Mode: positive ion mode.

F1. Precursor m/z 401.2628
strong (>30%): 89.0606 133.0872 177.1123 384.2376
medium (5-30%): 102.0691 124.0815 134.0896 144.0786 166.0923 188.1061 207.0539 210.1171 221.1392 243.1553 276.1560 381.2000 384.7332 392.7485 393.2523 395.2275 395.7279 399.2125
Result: No confident match or formula. RT = 3.2 min

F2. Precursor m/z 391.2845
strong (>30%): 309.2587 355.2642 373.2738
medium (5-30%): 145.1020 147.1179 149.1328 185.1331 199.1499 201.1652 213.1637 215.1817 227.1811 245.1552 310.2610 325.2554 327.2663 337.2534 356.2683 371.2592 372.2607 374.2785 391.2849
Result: C24H38O4, [M+H]+: 12-Ketolithocholic acid or an isomer (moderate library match). CC(CCC(=O)O)C1CCC2C3CCC4CC(O)CCC4(C)C3CC(=O)C12C. (Steroids and steroid derivatives). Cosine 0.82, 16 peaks. RT = 5.1 min

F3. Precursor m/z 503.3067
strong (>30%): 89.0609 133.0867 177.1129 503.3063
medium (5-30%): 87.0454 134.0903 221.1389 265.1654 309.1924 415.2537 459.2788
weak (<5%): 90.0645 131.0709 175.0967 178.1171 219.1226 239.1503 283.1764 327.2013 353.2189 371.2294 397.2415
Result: [M+H]+ of undecaethylene glycol (C22H46O12); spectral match. O(CCOCCOCCOCCOCCO)CCOCCOCCOCCOCCOCCO. Belongs to Organooxygen compounds. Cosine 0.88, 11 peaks. RT = 2.8 min

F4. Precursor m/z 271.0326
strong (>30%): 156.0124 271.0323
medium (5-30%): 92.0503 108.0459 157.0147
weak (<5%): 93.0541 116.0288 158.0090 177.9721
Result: sulfamethizole, C9H10N4O2S2, [M+H]+, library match (level 2). SMILES Cc1nnc(NS(=O)(=O)c2ccc(N)cc2)s1. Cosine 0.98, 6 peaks. RT = 2.5 min

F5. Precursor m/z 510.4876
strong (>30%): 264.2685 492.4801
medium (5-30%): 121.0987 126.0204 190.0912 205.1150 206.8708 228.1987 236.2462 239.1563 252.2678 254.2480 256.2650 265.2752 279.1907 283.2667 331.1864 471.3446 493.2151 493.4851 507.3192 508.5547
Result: Fragments: 264.2685 C18H34N+, 254.2480 C16H32NO+. [M+H]+ of Cer 18:1;O2/14:0, C32H63NO3 (rule-based lipid annotation). RT = 9.3 min

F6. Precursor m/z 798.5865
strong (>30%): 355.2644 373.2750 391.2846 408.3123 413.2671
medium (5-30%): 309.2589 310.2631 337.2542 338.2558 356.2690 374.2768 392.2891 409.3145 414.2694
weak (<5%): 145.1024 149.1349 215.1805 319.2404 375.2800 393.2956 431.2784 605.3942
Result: The ion is C48H80NO8+. Another ion of the same compound would help confirm this. RT = 5.1 min

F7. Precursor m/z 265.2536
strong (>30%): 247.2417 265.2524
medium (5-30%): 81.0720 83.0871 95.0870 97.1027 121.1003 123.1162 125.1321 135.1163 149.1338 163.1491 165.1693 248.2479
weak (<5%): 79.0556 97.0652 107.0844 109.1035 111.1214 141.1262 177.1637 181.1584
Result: The ion is C18H33O+. Likely class: Fatty Acyls. RT = 6.4 min

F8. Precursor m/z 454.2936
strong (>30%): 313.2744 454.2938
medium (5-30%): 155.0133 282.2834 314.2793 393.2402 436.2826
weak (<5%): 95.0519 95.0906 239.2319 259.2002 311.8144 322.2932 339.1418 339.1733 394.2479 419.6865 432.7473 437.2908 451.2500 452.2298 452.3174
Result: Fragments are those of a lysophosphatidylethanolamine. Mass fits LPE 16:0, C21H44NO7P, as [M+H]+. RT = 5.8 min

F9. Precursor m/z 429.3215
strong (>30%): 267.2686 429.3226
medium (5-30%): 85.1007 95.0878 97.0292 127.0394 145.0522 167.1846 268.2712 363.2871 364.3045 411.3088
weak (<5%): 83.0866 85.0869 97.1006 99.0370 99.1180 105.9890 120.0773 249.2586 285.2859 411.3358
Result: The ion is C24H45O6+. RT = 6.6 min

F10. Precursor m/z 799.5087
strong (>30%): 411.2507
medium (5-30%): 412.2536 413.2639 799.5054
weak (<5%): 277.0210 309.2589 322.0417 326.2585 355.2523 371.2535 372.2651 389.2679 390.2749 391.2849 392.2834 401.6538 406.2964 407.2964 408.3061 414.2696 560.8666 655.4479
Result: The ion is C48H72NaO8+. Likely class: Steroids and steroid derivatives. RT = 5.1 min

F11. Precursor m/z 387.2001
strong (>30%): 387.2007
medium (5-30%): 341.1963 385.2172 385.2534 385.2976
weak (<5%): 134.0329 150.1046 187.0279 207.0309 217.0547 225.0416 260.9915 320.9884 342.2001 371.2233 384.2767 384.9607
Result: No annotation. RT = 9.7 min

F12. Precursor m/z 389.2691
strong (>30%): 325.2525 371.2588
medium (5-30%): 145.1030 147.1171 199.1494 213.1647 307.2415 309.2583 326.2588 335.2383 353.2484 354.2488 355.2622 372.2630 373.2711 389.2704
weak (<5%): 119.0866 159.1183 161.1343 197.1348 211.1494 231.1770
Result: Fragments: 371.2588 C24H35O3+, 353.2484 C24H33O2+, 325.2525 C23H33O+, 147.1171 C11H15+. The ion is C24H37O4+. RT = 5.1 min

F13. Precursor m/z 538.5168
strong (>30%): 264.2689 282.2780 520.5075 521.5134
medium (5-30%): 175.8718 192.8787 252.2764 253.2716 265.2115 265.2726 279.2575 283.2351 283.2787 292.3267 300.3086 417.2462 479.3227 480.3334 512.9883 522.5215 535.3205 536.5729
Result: Fragments are those of a ceramide. Mass fits Cer 18:1;O2/16:0, C34H67NO3, as [M+H]+. RT = 9.9 min

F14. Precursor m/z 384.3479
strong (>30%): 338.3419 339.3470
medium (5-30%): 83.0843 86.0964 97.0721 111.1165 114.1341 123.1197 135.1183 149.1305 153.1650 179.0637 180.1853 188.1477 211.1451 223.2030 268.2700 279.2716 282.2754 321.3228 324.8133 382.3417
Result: Fragments: 338.3419 C22H44NO+, 111.1165 C8H15+, 86.0964 C5H12N+. The ion is C23H46NO3+. RT = 7.7 min

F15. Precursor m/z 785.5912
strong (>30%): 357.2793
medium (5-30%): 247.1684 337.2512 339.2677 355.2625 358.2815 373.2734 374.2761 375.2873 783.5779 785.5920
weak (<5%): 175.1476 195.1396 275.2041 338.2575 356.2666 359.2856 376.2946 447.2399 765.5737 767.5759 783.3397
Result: The ion is C48H81O8+. Likely class: Steroids and steroid derivatives. RT = 5.4 min.
Chance of each structure for C24H40O4 [2M+H]+: 0.30 Deoxycholic acid, CC(CCC(=O)O)C1CCC2C3CCC4CC(O)CCC4(C)C3CC(O)C12C; 0.13 ChenoDeoxyCholic acid, CC(CCC(=O)O)C1CCC2C3C(O)CC4CC(O)CCC4(C)C3CCC12C; 0.05 Hyodeoxycholic acid, CC(CCC(=O)O)C1CCC2C3CC(O)C4CC(O)CCC4(C)C3CCC12C; 0.04 CC(CCC(=O)O)C1CCC2C3CCC4CC(O)CCC4(C)C3C(O)CC12C; 0.03 1beta,3alpha-Dihydroxy-5beta-cholan-24-oic Acid, CC(CCC(=O)O)C1CCC2C3CCC4CC(O)CC(O)C4(C)C3CCC12C; 0.45 none of these

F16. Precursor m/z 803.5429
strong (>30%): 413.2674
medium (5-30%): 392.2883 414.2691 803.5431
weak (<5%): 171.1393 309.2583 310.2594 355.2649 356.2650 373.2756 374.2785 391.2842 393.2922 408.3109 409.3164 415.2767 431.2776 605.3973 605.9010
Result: The ion is C48H76NaO8+. Likely class: Steroids and steroid derivatives. RT = 5.1 min

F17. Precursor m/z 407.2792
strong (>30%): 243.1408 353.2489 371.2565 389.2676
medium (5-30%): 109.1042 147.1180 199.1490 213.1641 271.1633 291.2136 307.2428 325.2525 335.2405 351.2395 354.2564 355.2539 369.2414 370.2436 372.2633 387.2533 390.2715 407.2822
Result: The ion is C24H39O5+. Likely class: Steroids and steroid derivatives. RT = 4.3 min

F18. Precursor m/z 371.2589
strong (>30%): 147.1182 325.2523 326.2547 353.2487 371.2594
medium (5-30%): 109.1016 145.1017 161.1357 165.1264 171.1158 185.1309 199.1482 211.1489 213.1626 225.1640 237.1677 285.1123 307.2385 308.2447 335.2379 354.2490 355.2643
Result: Fragments: 353.2487 C24H33O2+, 325.2523 C23H33O+, 199.1482 C15H19+, 145.1017 C11H13+. The ion is C24H35O3+. Likely class: Steroids and steroid derivatives. Possibly formed in the source. RT = 5.1 min

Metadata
Species: Homo sapiens
Mass spectrometer: maXis
Study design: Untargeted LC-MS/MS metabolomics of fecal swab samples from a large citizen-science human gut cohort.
Clinical group: unhealthy (not otherwise specified)
Material: feces
Extract: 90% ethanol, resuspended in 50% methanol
Title: AmericanGut3K dataset
Tags: Fecal
Accession: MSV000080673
